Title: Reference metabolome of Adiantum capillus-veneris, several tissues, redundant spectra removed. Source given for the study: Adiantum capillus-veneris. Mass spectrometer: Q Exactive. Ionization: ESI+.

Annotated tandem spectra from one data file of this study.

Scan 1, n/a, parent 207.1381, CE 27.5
67.0551 [28] (C5H7+)
79.0549 [53] (C6H7+)
81.0706 [23] (C6H9+)
91.0548 [55] (C7H7+)
93.0704 [100] (C7H9+)
105.0703 [28] (C8H9+)
119.0859 [19] (C9H11+ (loss of C4H8O2))
147.1169 [57] (C11H15+ (loss of C2H4O2))
171.1169 [21] (C13H15+ (loss of 2 H2O))
207.1384 [24] (precursor)
Result: Ion formula C13H19O2+; adduct and structure open. (p = 1.00)

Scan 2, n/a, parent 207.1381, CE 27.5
91.0549 [47] (C7H7+)
105.0704 [68] (C8H9+)
107.0860 [92] (C8H11+)
119.0859 [64] (C9H11+ (loss of C4H8O2))
121.1015 [54] (C9H13+ (loss of C4H6O2))
147.1169 [73] (C11H15+ (loss of C2H4O2))
149.0963 [95] (C10H13O+ (loss of C3H6O))
151.0755 [64] (C9H11O2+ (loss of C4H8))
189.1277 [56] (C13H17O+ (loss of H2O))
207.1380 [100] (precursor)
Result: Ion formula C13H19O2+; adduct and structure open. (p = 1.00)

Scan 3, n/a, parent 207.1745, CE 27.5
81.0706 [64] (C6H9+)
93.0705 [44] (C7H9+)
95.0861 [86] (C7H11+)
105.0704 [81] (C8H9+)
107.0859 [52] (C8H11+)
119.0858 [83] (C9H11+ (loss of C5H12O))
133.1013 [100] (C10H13+ (loss of C4H10O))
147.1170 [55] (C11H15+ (loss of C3H8O))
189.1638 [90] (C14H21+ (loss of H2O))
207.1746 [92] (precursor)
Result: Ion formula C14H23O+; adduct and structure open. (p = 1.00)

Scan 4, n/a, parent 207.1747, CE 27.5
81.0706 [47] (C6H9+)
93.0705 [30] (C7H9+)
95.0862 [55] (C7H11+)
105.0704 [42] (C8H9+)
107.0860 [48] (C8H11+)
119.0859 [48] (C9H11+ (loss of C5H12O))
133.1014 [46] (C10H13+ (loss of C4H10O))
147.1171 [36] (C11H15+ (loss of C3H8O))
189.1640 [100] (C14H21+ (loss of H2O))
207.1746 [58] (precursor)
Result: Ion formula C14H23O+; adduct and structure open. (p = 1.00)

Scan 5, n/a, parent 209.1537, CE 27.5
55.0552 [30] (C4H7+)
81.0706 [26] (C6H9+)
83.0499 [66] (C5H7O+)
95.0497 [45] (C6H7O+)
107.0860 [27] (C8H11+)
109.0652 [100] (C7H9O+)
109.1015 [24] (C8H13+)
153.0910 [33] (C9H13O2+ (loss of C4H8))
191.1432 [22] (C13H19O+ (loss of H2O))
209.1539 [72] (precursor)
Result: Ion formula C13H21O2+; adduct and structure open. (p = 1.00)

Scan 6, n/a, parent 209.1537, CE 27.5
57.0708 [15] (C4H9+)
79.0549 [80] (C6H7+)
81.0706 [17] (C6H9+)
91.0549 [18] (C7H7+)
93.0704 [100] (C7H9+)
107.0860 [57] (C8H11+)
133.1013 [15] (C10H13+ (loss of C3H8O2))
135.1169 [92] (C10H15+ (loss of C3H6O2))
149.1326 [46] (C11H17+ (loss of C2H4O2))
177.1277 [13] (C12H17O+ (loss of CH4O))
Result: Ion formula C13H21O2+; adduct and structure open. (p = 1.00)

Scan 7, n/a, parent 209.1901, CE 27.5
67.0551 [27] (C5H7+)
69.0707 [44] (C5H9+)
81.0706 [47] (C6H9+)
93.0704 [46] (C7H9+)
95.0861 [100] (C7H11+)
107.0859 [61] (C8H11+)
109.1016 [60] (C8H13+)
121.1014 [72] (C9H13+ (loss of C5H12O))
135.1170 [69] (C10H15+ (loss of C4H10O))
191.1796 [81] (C14H23+ (loss of H2O))
Result: Ion formula C14H25O+; adduct and structure open. (p = 1.00)

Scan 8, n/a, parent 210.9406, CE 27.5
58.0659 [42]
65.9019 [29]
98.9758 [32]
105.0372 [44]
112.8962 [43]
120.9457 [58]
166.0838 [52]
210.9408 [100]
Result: Unassigned.

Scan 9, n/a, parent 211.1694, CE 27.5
95.0861 [57] (C7H11+)
107.0860 [47] (C8H11+)
109.1016 [100] (C8H13+)
111.0808 [47] (C7H11O+)
119.0859 [48]
123.0807 [49] (C8H11O+ (loss of C5H12O))
133.1014 [47] (C10H13+ (loss of C3H10O2))
135.1170 [49] (C10H15+ (loss of C3H8O2))
137.0963 [99] (C9H13O+ (loss of C4H10O))
175.1483 [56] (C13H19+ (loss of 2 H2O))
Result: Ion formula C13H23O2+; adduct and structure open. (p = 1.00)

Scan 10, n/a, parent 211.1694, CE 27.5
55.0551 [23] (C4H7+)
67.0551 [44] (C5H7+)
69.0708 [24] (C5H9+)
81.0706 [41] (C6H9+)
95.0861 [62] (C7H11+)
107.0860 [35] (C8H11+)
109.1016 [100] (C8H13+)
119.0859 [33]
135.1170 [65] (C10H15+ (loss of C3H8O2))
137.0964 [23] (C9H13O+ (loss of C4H10O))
Result: Ion formula C13H23O2+; adduct and structure open. (p = 1.00)

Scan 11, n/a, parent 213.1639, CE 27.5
105.0704 [42] (C8H9+)
119.0859 [37] (C9H11+ (loss of C7H10))
128.0624 [9] (C10H8+•)
129.0702 [9] (C10H9+ (loss of C6H12))
142.0779 [14] (C11H10+•)
143.0857 [50] (C11H11+ (loss of C5H10))
156.0936 [13] (C12H12+•)
157.1014 [51] (C12H13+ (loss of C4H8))
171.1171 [44] (C13H15+ (loss of C3H6))
213.1640 [100] (precursor)
Result: Ion formula C16H21+; adduct and structure open. (p = 1.00)

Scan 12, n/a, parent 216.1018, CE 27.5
105.0704 [10] (C8H9+)
117.0703 [5] (C9H9+ (loss of C4H5NO2))
119.0859 [11] (C9H11+ (loss of C4H3NO2))
130.0779 [10] (C10H10+•)
143.0857 [6] (C11H11+ (loss of C2H3NO2))
145.0889 [7] (C10H11N+•)
145.1014 [19] (C11H13+ (loss of C2HNO2))
160.1123 [4] (C11H14N+ (loss of C2O2))
188.1072 [6] (C12H14NO+ (loss of CO))
216.1021 [100] (precursor)
Result: Ion formula C13H14NO2+; adduct and structure open. (p = 0.99)

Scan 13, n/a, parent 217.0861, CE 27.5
55.0545 [4] (C4H7+)
83.0498 [6] (C5H7O+)
111.0445 [9] (C6H7O2+)
119.0858 [6] (C9H11+ (loss of C4H2O3))
128.0623 [4]
155.0704 [11]
173.0808 [6]
174.0677 [10] (C11H10O2+•)
189.0911 [100] (C12H13O2+ (loss of CO))
217.0864 [35] (precursor)
Result: Ion formula C13H13O3+; adduct and structure open. (p = 1.00)

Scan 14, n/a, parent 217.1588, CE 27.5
83.0498 [8] (C5H7O+)
105.0703 [7] (C8H9+)
111.0444 [11]
119.0858 [7] (C9H11+ (loss of C6H10O))
131.0857 [10] (C10H11+ (loss of C5H10O))
144.0934 [10] (C11H12+•)
155.0704 [13]
157.1012 [14] (C12H13+ (loss of C3H8O))
159.1169 [100] (C12H15+ (loss of C3H6O))
217.1588 [10] (precursor)
Result: Ion formula C15H21O+; adduct and structure open. (p = 1.00)

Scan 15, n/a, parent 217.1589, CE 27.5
83.0498 [9] (C5H7O+)
105.0704 [7] (C8H9+)
111.0445 [13]
131.0857 [9] (C10H11+ (loss of C5H10O))
144.0935 [10]
155.0704 [16]
157.1013 [15] (C12H13+ (loss of C3H8O))
159.1169 [100] (C12H15+ (loss of C3H6O))
173.0810 [9]
217.1588 [9] (precursor)
Result: Ion formula C15H21O+; adduct and structure open. (p = 1.00)

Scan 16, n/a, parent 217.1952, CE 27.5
55.0551 [41] (C4H7+)
67.0551 [44] (C5H7+)
83.0499 [42]
93.0705 [52] (C7H9+)
111.0445 [60]
121.1015 [91] (C9H13+ (loss of C7H12))
135.1170 [94] (C10H15+ (loss of C6H10))
155.0704 [86]
173.0811 [43]
217.1952 [100] (precursor)
Result: Ion formula C16H25+; adduct and structure open. (p = 0.92)

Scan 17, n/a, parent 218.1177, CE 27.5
137.0599 [2] (C8H9O2+ (loss of C5H7N))
155.0855 [2] (C12H11+ (loss of CH5NO2))
156.0728 [1]
162.0553 [2] (C9H8NO2+ (loss of C4H8))
163.0632 [2] (C9H9NO2+•)
177.0788 [3] (C10H11NO2+•)
186.0916 [2] (C12H12NO+ (loss of CH4O))
200.1075 [2] (C13H14NO+ (loss of H2O))
202.0864 [12] (C12H12NO2+ (loss of CH4))
218.1177 [100] (precursor)
Result: Likely formula C13H15NO2 ([M+H]+, ion C13H16NO2+). (p = 0.82)

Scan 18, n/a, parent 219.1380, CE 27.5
81.0706 [14] (C6H9+)
105.0703 [19] (C8H9+)
107.0860 [18] (C8H11+)
119.0858 [23] (C9H11+)
131.0858 [21] (C10H11+ (loss of C4H8O2))
133.1014 [15] (C10H13+ (loss of C4H6O2))
159.1170 [100] (C12H15+ (loss of C2H4O2))
173.1327 [35] (C13H17+ (loss of CH2O2))
201.1274 [15] (C14H17O+ (loss of H2O))
219.1383 [47] (precursor)
Result: Ion formula C14H19O2+; adduct and structure open. (p = 1.00)

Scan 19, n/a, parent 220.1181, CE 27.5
72.0452 [14] (C3H6NO+)
85.0655 [11] (C5H9O+)
90.0556 [100] (C3H8NO2+)
98.0242 [16] (C4H4NO2+)
103.0759 [10] (C5H11O2+ (piece *C(O)C(C)(C)CO))
116.0346 [15] (C4H6NO3+ (piece *C(=O)NCCC(=O)O))
124.0760 [16] (C7H10NO+ (loss of C2H8O4))
184.0970 [19] (C9H14NO3+ (loss of 2 H2O))
202.1076 [28] (C9H16NO4+ (loss of H2O))
220.1178 [27] (precursor)
Result: [M+H]+ of pantothenic acid (C9H17NO5); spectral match. CC(C)(CO)C(O)C(=O)NCCC(=O)O. (Organooxygen compounds)

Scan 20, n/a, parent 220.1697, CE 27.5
97.0655 [1] (C6H9O+)
118.0655 [9] (C8H8N+)
132.0807 [3] (C9H10N+ (loss of C5H12O))
133.0885 [1]
146.0962 [3] (C10H12N+ (loss of C4H10O))
162.0914 [7] (C10H12NO+ (loss of C4H10))
176.1077 [4] (C11H14NO+ (loss of C3H8))
176.1435 [28] (C12H18N+ (loss of C2H4O))
190.1225 [3] (C12H16NO+ (loss of C2H6))
220.1696 [100] (precursor)
Result: Likely formula C14H21NO ([M+H]+, ion C14H22NO+). (p = 0.96).
Possible structures for C14H21NO [M+H]+ (probability): 0.14 4-(4-butylphenyl)morpholine, CCCCc1ccc(N2CCOCC2)cc1; 0.05 4-[4-(2-methylpropyl)phenyl]morpholine, CC(C)Cc1ccc(N2CCOCC2)cc1; 0.04 4-[3-(2-methylpropyl)phenyl]morpholine, CC(C)Cc1cccc(N2CCOCC2)c1; 0.77 not listed
